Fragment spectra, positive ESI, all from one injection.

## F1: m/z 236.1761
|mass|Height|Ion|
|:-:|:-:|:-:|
|122.084|14||
|135.092|13||
|176.118|23||
|177.139|619|C11H17N2+|
|194.165|123|C11H20N3+|
|236.176|999|C13H22N3O+ precursor|
Interpretation: Composition C13H22N3O+; not identified further. Estimated probability 0.99. It comes off at 2.4 min.

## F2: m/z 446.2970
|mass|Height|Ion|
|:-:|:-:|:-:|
|87.044|35||
|89.060|697|C4H9O2+|
|91.057|32||
|103.075|999|C5H11O2+|
|115.132|21||
|133.086|591|C6H13O3+|
|147.102|424|C7H15O3+|
|177.113|198|C8H17O4+|
|221.139|43|C10H21O5+|
|360.030|20||
|429.270|223|C19H41O10+|
|446.296|21|C19H44NO10+ precursor|
Interpretation: C19H44NO10+; most likely C19H40O10 as [M+NH4]+. No structure assigned. Likely class: Organooxygen compounds. Estimated probability 0.98. It comes off at 2.4 min.
Structure candidates for C19H40O10 [M+NH4]+, most likely first: nonaethylene glycol monomethyl ether, COCCOCCOCCOCCOCCOCCOCCOCCOCCO (50%); none of these (50%)

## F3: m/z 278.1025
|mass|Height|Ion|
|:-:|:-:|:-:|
|129.055|21||
|138.055|58|C7H8NO2+|
|144.044|22||
|146.060|78|C9H8NO+|
|158.061|24||
|186.055|43|C11H8NO2+|
|200.071|23||
|202.122|22||
|203.058|557|C11H9NO3+•|
|213.922|79||
|214.050|43|C12H8NO3+|
|214.086|56|C13H12NO2+|
|218.082|999|C12H12NO3+|
|228.065|48|C13H10NO3+|
|232.096|62|C13H14NO3+|
|234.095|54||
|236.173|23||
|246.076|448|C13H12NO4+|
|260.092|53|C14H14NO4+|
|278.103|152|C14H16NO5+ precursor|
Interpretation: C14H16NO5+; most likely C14H15NO5 as [M+H]+. No structure assigned. Estimated probability 0.84. It comes off at 2.4 min.

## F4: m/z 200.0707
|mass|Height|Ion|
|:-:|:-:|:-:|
|128.951|79||
|135.946|32||
|144.081|115|C10H10N+|
|146.961|52||
|154.065|25||
|158.961|35||
|172.076|958|C11H10NO+|
|173.080|23||
|200.071|999|C12H10NO2+ precursor|
Interpretation: Composition C12H10NO2+; not identified further. Estimated probability 0.96. It comes off at 2.4 min.

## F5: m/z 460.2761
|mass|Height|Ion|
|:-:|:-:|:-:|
|87.044|67|C4H7O2+|
|89.060|999|C4H9O2+|
|117.055|55|C5H9O3+|
|117.091|23||
|133.086|805|C6H13O3+|
|177.112|278|C8H17O4+|
|205.108|116|C9H17O5+|
|221.139|38||
|283.175|20||
|371.226|25||
|415.255|285|C18H39O10+|
|443.250|109|C19H39O11+|
Interpretation: C19H42NO11+; most likely C19H38O11 as [M+NH4]+. No structure assigned. Likely class: Carboxylic acids and derivatives. Estimated probability 0.94. It comes off at 2.4 min.
Structure candidates for C19H38O11 [M+NH4]+, most likely first: O=COCCOCCOCCOCCOCCOCCOCCOCCOCCO (in silico) (18%); O=C(O)CCOCCOCCOCCOCCOCCOCCOCCOCCO (12%); none of these (70%)

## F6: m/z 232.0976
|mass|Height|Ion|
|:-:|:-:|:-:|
|86.988|72||
|97.065|100|C6H9O+|
|105.034|316|C7H5O+|
|117.136|72||
|130.065|104|C9H8N+|
|133.076|77||
|144.081|66|C10H10N+|
|149.049|72||
|158.977|59||
|172.076|345|C11H10NO+|
|186.092|301|C12H12NO+|
|188.028|67||
|188.070|85|C11H10NO2+|
|200.071|515|C12H10NO2+|
|204.102|278|C12H14NO2+|
|214.086|247|C13H12NO2+|
|232.096|999|C13H14NO3+ precursor|
Interpretation: Best ion formula, uncertain: C13H14NO3+. Estimated probability 0.90. It comes off at 2.4 min.
Structure candidates for C13H13NO3 [M+H]+, most likely first: 5-(1H-indol-3-yl)-2-oxopentanoic acid, O=C(O)C(=O)CCCc1c[nH]c2ccccc12 (12%); none of these (88%)

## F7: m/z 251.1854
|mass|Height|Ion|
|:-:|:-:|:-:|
|99.081|61|C6H11O+|
|115.076|27||
|117.091|999|C6H13O2+|
|135.102|44|C6H15O3+|
|175.133|129|C9H19O3+|
|193.143|23||
|251.186|224|C12H27O5+ precursor|
Interpretation: Composition C12H27O5+; not identified further. Estimated probability 1.00. It comes off at 2.4 min.

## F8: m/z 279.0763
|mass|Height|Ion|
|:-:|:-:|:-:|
|92.050|17|C6H6N+|
|120.045|304|C7H6NO+|
|132.045|20|C8H6NO+|
|146.024|148||
|149.024|10||
|160.040|9||
|205.076|9||
|223.087|28|C14H11N2O+|
|233.071|67|C15H9N2O+|
|235.087|83|C15H11N2O+|
|251.081|10||
|261.066|29|C16H9N2O2+|
|279.076|999|C16H11N2O3+ precursor|
Interpretation: Composition C16H11N2O3+; not identified further. Estimated probability 0.93. It comes off at 2.4 min.

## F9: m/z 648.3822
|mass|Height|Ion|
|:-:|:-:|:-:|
|83.049|43|C5H7O+|
|87.044|352|C4H7O2+|
|89.060|999|C4H9O2+|
|99.044|356|C5H7O2+|
|111.044|183|C6H7O2+|
|125.060|94|C7H9O2+|
|131.070|47|C6H11O3+|
|133.086|738|C6H13O3+|
|151.096|29||
|155.071|215|C8H11O3+|
|173.081|42|C8H13O4+|
|177.112|167|C8H17O4+|
|199.097|61|C10H15O4+|
|230.927|26||
|252.943|26||
|309.135|28||
|319.315|27||
|349.188|30||
|631.354|227|C28H55O15+|
Interpretation: C28H58NO15+; most likely C28H54O15 as [M+NH4]+. No structure assigned. Estimated probability 0.95. It comes off at 2.5 min.
Structure candidates for C28H54O15 [M+NH4]+, most likely first: OCCOCCOCCOCCOCCOCCOC1COC2C(OCCOCCOCCOCCOCCO)COC12 (in silico) (14%); none of these (86%)

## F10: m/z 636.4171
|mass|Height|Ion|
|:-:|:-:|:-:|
|87.044|138|C4H7O2+|
|89.060|999|C4H9O2+|
|105.089|25||
|108.990|26||
|131.070|37||
|133.086|901|C6H13O3+|
|175.097|24||
|177.112|315|C8H17O4+|
|221.139|37||
|591.358|98|C26H55O14+|
|601.997|24||
|627.413|24||
|636.420|257|C28H62NO14+ precursor|
Interpretation: C28H62NO14+; most likely C28H58O14 as [M+NH4]+. No structure assigned. Estimated probability 0.94. It comes off at 2.5 min.
Structure candidates for C28H58O14 [M+NH4]+, most likely first: CCOCCOCCOCCOCCOCCOCCOCCOCCOCCOCCOCCOCCOCCO (19%); OCCOCCOCCOCCOCCOCCOCCCCOCCOCCOCCOCCOCCOCCO (in silico) (13%); none of these (68%)

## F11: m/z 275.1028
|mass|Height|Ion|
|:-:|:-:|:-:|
|84.045|264|C4H6NO+|
|100.040|91|C4H6NO2+|
|101.024|280|C4H5O3+|
|112.039|999|C5H6NO2+|
|118.065|274|C8H8N+|
|130.050|363|C5H8NO3+|
|130.065|274|C9H8N+|
|140.034|454|C6H6NO3+|
|157.076|226|C10H9N2+|
|158.045|336|C6H8NO4+|
|158.060|221|C10H8NO+|
|172.076|28||
|175.087|277|C10H11N2O+|
|197.071|24||
|229.098|100|C13H13N2O2+|
|239.082|29||
|257.092|684|C14H13N2O3+|
Interpretation: C14H15N2O4+; most likely C14H14N2O4 as [M+H]+. No structure assigned. Likely class: Indoles and derivatives. Estimated probability 1.00. It comes off at 2.5 min.
Structure candidates for C14H14N2O4 [M+H]+, most likely first: O=C(O)CCC(=O)NCC(=O)c1c[nH]c2ccccc12 (in silico) (22%); none of these (78%)

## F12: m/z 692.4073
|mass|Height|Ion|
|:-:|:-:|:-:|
|83.049|78|C5H7O+|
|87.044|332|C4H7O2+|
|89.060|999|C4H9O2+|
|99.044|277|C5H7O2+|
|111.044|171|C6H7O2+|
|117.091|28||
|125.060|70|C7H9O2+|
|129.055|35||
|131.070|98|C6H11O3+|
|133.086|752|C6H13O3+|
|137.060|37||
|155.071|190|C8H11O3+|
|173.081|76|C8H13O4+|
|175.097|37||
|177.113|165|C8H17O4+|
|199.097|72|C10H15O4+|
|243.123|24||
|287.148|25||
|305.161|27||
|349.189|21||
|431.362|22||
|447.350|24||
|675.381|178|C30H59O16+|
Interpretation: C30H62NO16+; most likely C30H58O16 as [M+NH4]+. No structure assigned. Estimated probability 0.98. It comes off at 2.5 min.

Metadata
Source: Amycolatopsis
Instrument: Q-Exactive
Preparation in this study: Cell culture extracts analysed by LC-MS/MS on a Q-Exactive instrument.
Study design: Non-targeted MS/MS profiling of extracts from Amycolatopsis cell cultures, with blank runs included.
Material: cell culture extract
Method: Q-Exactive LC-MS/MS
Title: Amycolatopsis Extracts
